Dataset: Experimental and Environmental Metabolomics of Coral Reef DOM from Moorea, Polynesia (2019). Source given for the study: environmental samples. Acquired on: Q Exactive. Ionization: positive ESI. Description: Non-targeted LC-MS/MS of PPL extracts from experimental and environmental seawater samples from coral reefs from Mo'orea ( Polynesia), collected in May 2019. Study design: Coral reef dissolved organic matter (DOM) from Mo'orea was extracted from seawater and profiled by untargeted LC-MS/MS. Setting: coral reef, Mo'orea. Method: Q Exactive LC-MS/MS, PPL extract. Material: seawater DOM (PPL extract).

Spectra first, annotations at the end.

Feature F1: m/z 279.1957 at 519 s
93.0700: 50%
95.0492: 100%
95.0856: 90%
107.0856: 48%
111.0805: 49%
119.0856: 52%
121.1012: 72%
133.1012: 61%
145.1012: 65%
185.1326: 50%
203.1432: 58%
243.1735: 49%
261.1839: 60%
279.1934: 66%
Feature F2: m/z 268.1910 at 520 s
99.0441: 9% <C5H7O2+>
105.0699: 12% <C8H9+>
133.1012: 15%
147.1169: 6% <C11H15+>
157.1013: 9% <C12H13+>
171.1170: 7% <C13H15+ loss of C2H11NO3>
173.1326: 40% <C13H17+ loss of C2H9NO3>
175.1118: 26% <C12H15O+ loss of C3H11NO2>
187.1482: 8% <C14H19+ loss of CH7NO3>
193.1224: 13% <C12H17O2+ loss of C3H9NO>
197.1325: 43% <C15H17+ loss of H9NO3>
215.1432: 41% <C15H19O+ loss of 2 H2O + NH3>
233.1538: 100% <C15H21O2+ loss of H2O + NH3>
251.1643: 20% <C15H23O3+ loss of NH3>
Feature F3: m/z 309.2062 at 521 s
93.0699: 53% <C7H9+>
99.0441: 100% <C5H7O2+>
107.0856: 96% <C8H11+>
109.0649: 96% <C7H9O+>
119.0856: 47% <C9H11+>
121.1012: 85%
123.0805: 66%
125.0962: 51% <C8H13O+>
133.1012: 45%
149.0962: 97%
164.1196: 77% <C11H16O+•>
167.1068: 51% <C10H15O2+>
173.1327: 56% <C13H17+>
191.1431: 95% <C13H19O+>
Feature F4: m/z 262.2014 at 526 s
88.0394: 5% <C3H6NO2+>
100.0758: 10% <C5H10NO+>
144.1020: 13% <C7H14NO2+>
156.1385: 82% <C9H18NO+>
174.1490: 2%
200.1646: 100% <C11H22NO2+ loss of C2H6O2>
262.2025: 4% <precursor>
Feature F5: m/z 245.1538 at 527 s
85.0650: 16% <C5H9O+>
95.0492: 7% <C6H7O+>
119.0856: 7% <C9H11+>
121.0649: 24% <C8H9O+>
123.0805: 11%
135.0805: 11%
159.1171: 11% <C12H15+ loss of C4H6O2>
161.0963: 20% <C11H13O+ loss of C5H8O>
165.0912: 12% <C10H13O2+ loss of C6H8>
175.1119: 7% <C12H15O+ loss of C4H6O>
187.1119: 100% <C13H15O+ loss of C3H6O>
200.9911: 7%
227.1433: 43% <C16H19O+ loss of H2O>
245.1539: 58% <precursor>
Feature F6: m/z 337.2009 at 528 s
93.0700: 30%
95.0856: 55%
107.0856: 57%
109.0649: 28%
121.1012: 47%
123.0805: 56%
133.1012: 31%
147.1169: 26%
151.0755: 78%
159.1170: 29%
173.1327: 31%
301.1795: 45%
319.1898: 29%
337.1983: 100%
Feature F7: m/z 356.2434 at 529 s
81.0701: 4%
95.0492: 6% <C6H7O+>
95.0856: 6% <C7H11+>
99.0441: 5% <C5H7O2+>
107.0856: 8% <C8H11+>
109.0649: 5% <C7H9O+>
111.0805: 18% <C7H11O+>
121.1013: 5%
123.0805: 6%
133.1013: 4%
147.1170: 4% <C11H15+>
151.1118: 4% <C10H15O+>
153.0911: 100% <C9H13O2+>
171.1017: 40% <C9H15O3+>
Feature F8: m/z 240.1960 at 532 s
111.0441: 70% <C6H7O2+>
128.1435: 11% <C8H18N+>
130.1591: 100% <C8H20N+>
240.1959: 6% <precursor>
Feature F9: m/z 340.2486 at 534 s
93.0700: 15% <C7H9+>
109.1013: 21% <C8H13+>
133.1012: 19%
147.1169: 14% <C11H15+>
154.1227: 100% <C9H16NO+>
161.0963: 16% <C11H13O+>
172.1331: 97% <C9H18NO2+>
175.1119: 16% <C12H15O+>
237.1643: 14% <C18H21+>
255.1745: 29% <C18H23O+ loss of CH11NO3>
272.2011: 22% <C18H26NO+ loss of CH8O3>
273.1851: 49% <C18H25O2+ loss of CH9NO2>
290.2117: 68% <C18H28NO2+ loss of CH6O2>
308.2223: 20% <C18H30NO3+ loss of CH4O>
Feature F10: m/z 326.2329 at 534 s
93.0700: 4%
95.0856: 5% <C7H11+>
99.0441: 5% <C5H7O2+>
107.0856: 4% <C8H11+>
109.0649: 5% <C7H9O+>
109.1013: 14% <C8H13+>
119.0856: 4% <C9H11+>
121.1013: 4%
137.0963: 5% <C9H13O+>
154.1228: 100% <C9H16NO+>
172.1333: 52% <C9H18NO2+>
273.1848: 4% <C18H25O2+ loss of 2 H2O + NH3>
291.1590: 5%
291.1953: 6% <C18H27O3+ loss of H2O + NH3>
Feature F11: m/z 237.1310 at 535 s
149.0420: 52% <C9H9S+ loss of C5H12O>
150.0498: 11% <C9H10S+•>
157.1013: 8% <C12H13+ loss of C2H8OS>
163.0576: 43% <C10H11S+ loss of C4H10O>
165.0732: 18% <C10H13S+ loss of C4H8O>
165.1274: 7% <C11H17O+ loss of C3H4S>
171.1168: 8% <C13H15+ loss of CH6OS>
177.0732: 81% <C11H13S+ loss of C3H8O>
186.1403: 49% <C14H18+•>
190.0810: 15% <C12H14S+•>
191.0888: 56% <C12H15S+ loss of C2H6O>
219.1201: 20% <C14H19S+ loss of H2O>
219.1742: 7%
237.1307: 100% <precursor>
Feature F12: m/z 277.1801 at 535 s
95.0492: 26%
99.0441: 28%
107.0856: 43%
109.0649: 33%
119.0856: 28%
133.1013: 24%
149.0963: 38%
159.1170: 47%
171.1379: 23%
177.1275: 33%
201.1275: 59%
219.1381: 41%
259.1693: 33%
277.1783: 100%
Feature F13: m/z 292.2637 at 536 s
121.0648: 3%
135.0805: 6%
135.1167: 2%
149.0962: 8%
163.1118: 65% <C11H15O+>
177.1275: 11% <C12H17O+>
191.1431: 17% <C13H19O+>
247.2058: 100% <C17H27O+ loss of C2H7N>
292.2639: 62% <precursor>
Feature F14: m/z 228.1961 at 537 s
99.0442: 40% <C5H7O2+>
130.1592: 100% <C8H20N+ loss of C5H6O2>
228.1962: 18% <precursor>
Feature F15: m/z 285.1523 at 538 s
85.0649: 75% <C5H9O+>
95.0856: 60% <C7H11+>
107.0856: 76% <C8H11+>
123.0805: 47%
125.0598: 74% <C7H9O2+>
149.0962: 50%
159.1170: 48% <C12H15+>
189.1275: 64% <C13H17O+ loss of C2H8O2S>
191.1431: 63% <C13H19O+ loss of C2H6O2S>
199.1481: 51% <C15H19+ loss of H6O3S>
209.1536: 60% <C13H21O2+ loss of C2H4OS>
217.1590: 57% <C15H21O+ loss of H4O2S>
235.1695: 60% <C15H23O2+ loss of H2OS>
267.1413: 100% <C15H23O2S+ loss of H2O>
Feature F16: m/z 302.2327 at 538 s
85.0648: 44% <C5H9O+>
95.0855: 19% <C7H11+>
105.0699: 14% <C8H9+>
107.0855: 34% <C8H11+>
113.0596: 26% <C6H9O2+>
119.0855: 16% <C9H11+>
157.1012: 15% <C12H13+>
159.1169: 29% <C12H15+>
191.1430: 23% <C13H19O+>
199.1480: 45% <C15H19+>
209.1536: 74% <C13H21O2+ loss of C3H11NO2>
217.1588: 61% <C15H21O+ loss of CH11NO3>
235.1693: 90% <C15H23O2+ loss of CH9NO2>
253.1798: 100% <C15H25O3+ loss of CH7NO>
Feature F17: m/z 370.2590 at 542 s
99.0441: 39% <C5H7O2+>
107.0856: 27% <C8H11+>
109.0649: 26% <C7H9O+>
131.0856: 31% <C10H11+>
133.1012: 30%
139.0754: 42% <C8H11O2+>
147.1169: 28% <C11H15+>
149.0962: 35%
167.1068: 29% <C10H15O2+>
173.1326: 39% <C13H17+>
299.2007: 53% <C20H27O2+ loss of H9NO3>
317.2113: 100% <C20H29O3+ loss of 2 H2O + NH3>
335.2218: 82% <C20H31O4+ loss of H2O + NH3>
353.2325: 61% <C20H33O5+ loss of NH3>
Feature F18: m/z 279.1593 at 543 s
93.0700: 35% <C7H9+>
95.0856: 33% <C7H11+>
99.0441: 73% <C5H7O2+>
107.0856: 27% <C8H11+>
109.0285: 37% <C6H5O2+>
109.0649: 37% <C7H9O+>
119.0856: 49% <C9H11+>
133.1012: 52%
137.0961: 43% <C9H13O+>
151.1118: 36% <C10H15O+>
161.0962: 36% <C11H13O+>
165.0547: 100% <C9H9O3+>
179.1067: 41% <C11H15O2+>
261.1486: 27% <C16H21O3+ loss of H2O>
Feature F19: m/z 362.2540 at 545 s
81.0701: 3%
93.0699: 6% <C7H9+>
95.0492: 6% <C6H7O+>
95.0856: 7% <C7H11+>
97.0648: 3%
99.0441: 3%
105.0700: 3%
109.0648: 3%
119.0856: 4% <C9H11+>
123.0805: 19%
137.0962: 6% <C9H13O+>
147.0805: 18% <C10H11O+>
165.0911: 67% <C10H13O2+>
183.1017: 100% <C10H15O3+>
Feature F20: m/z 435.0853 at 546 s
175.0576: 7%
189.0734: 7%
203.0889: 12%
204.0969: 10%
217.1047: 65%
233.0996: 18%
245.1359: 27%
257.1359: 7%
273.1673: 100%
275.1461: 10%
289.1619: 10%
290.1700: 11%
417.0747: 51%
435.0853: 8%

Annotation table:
F1 (279.1957): Unknown.
F2 (268.1910): Ion C15H26NO3+, likely [M+NH4]+ of C15H22O3; structure open.
F3 (309.2062): The ion is C18H29O4+.
F4 (262.2014): The ion is C13H28NO4+. Class: Carboxylic acids and derivatives.
F5 (245.1538): The ion is C16H21O2+.
F6 (337.2009): Unassigned.
F7 (356.2434): The ion is C19H34NO5+.
F8 (240.1960): Ion C14H26NO2+, likely [M+H]+ of C14H25NO2; structure open.
Chance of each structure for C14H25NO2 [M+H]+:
  0.45 [5-[(octylamino)methyl]furan-2-yl]methanol, CCCCCCCCNCc1ccc(CO)o1
  0.24 [5-[(dibutylamino)methyl]furan-2-yl]methanol, CCCCN(CCCC)Cc1ccc(CO)o1
  0.04 [5-[[bis(2-methylpropyl)amino]methyl]furan-2-yl]methanol, CC(C)CN(Cc1ccc(CO)o1)CC(C)C
  0.27 none of these
F9 (340.2486): The ion is C19H34NO4+.
F10 (326.2329): The ion is C18H32NO4+.
F11 (237.1310): The ion is C14H21OS+.
F12 (277.1801): Unknown.
F13 (292.2637): The ion is C19H34NO+. Class: Benzene and substituted derivatives.
F14 (228.1961): Ion C13H26NO2+, likely [M+H]+ of C13H25NO2; structure open.
Chance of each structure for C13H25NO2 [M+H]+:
  0.35 N-octyl-4-oxopentanamide, CCCCCCCCNC(=O)CCC(C)=O
  0.65 none of these
F15 (285.1523): Tentative composition C15H25O3S+.
F16 (302.2327): The ion is C16H32NO4+.
F17 (370.2590): The ion is C20H36NO5+.
F18 (279.1593): The ion is C16H23O4+.
F19 (362.2540): Ion C18H36NO6+, likely [M+NH4]+ of C18H32O6; structure open.
F20 (435.0853): Not annotated.
